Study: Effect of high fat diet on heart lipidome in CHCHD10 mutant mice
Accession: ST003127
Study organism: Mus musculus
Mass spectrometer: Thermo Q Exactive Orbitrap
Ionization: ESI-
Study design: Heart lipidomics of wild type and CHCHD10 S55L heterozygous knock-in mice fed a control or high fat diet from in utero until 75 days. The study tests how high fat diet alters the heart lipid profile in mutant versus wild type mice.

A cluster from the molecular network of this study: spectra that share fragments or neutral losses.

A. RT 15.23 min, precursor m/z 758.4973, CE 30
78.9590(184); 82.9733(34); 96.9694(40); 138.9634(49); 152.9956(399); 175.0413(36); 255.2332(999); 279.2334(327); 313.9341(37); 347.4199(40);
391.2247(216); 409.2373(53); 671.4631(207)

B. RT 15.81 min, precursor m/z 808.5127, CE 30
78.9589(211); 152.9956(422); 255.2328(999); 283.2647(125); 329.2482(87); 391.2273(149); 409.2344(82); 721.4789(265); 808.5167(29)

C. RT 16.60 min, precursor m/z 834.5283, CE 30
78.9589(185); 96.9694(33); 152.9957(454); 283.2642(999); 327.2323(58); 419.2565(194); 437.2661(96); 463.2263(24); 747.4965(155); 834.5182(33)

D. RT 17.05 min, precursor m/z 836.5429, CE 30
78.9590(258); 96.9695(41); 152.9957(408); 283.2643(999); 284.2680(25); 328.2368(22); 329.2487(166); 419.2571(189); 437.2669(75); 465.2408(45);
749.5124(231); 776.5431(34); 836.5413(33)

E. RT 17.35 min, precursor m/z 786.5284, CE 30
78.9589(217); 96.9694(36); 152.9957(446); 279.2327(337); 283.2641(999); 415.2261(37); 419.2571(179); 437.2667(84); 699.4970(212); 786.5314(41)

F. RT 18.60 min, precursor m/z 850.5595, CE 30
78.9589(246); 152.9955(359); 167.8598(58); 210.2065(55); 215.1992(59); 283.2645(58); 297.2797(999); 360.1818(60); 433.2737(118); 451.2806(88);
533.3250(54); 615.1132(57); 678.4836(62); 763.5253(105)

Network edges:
D vs E: delta m/z 50.0145, +C4H2
D vs C: delta m/z 2.0146, +H2
D vs B: delta m/z 28.0302, +C2H4
F vs D: delta m/z 14.0166, +CH2
E vs A: delta m/z 28.0312, +C2H4

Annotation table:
D: PS 18:0_22:5, C46H80NO10P, [M-H]-; phosphatidylserine by its class-specific fragments. Double-bond positions are not determined.
E: PS 18:0_18:2, C42H78NO10P, [M-H]-; phosphatidylserine by its class-specific fragments.
C: Lipid: PS 18:0_22:6 (C46H78NO10P, [M-H]-). Double-bond positions are not determined.
B: Lipid: PS 16:0_22:5 (C44H76NO10P, [M-H]-). Chain lengths come from the fragments; sn-positions and double-bond positions are open.
F: Ion C47H81NO10P-, likely [M-H]- of C47H82NO10P; structure open. Likely class: Glycerophospholipids.
A: phosphatidylserine; PS 16:0_18:2; C40H74NO10P; [M-H]-.
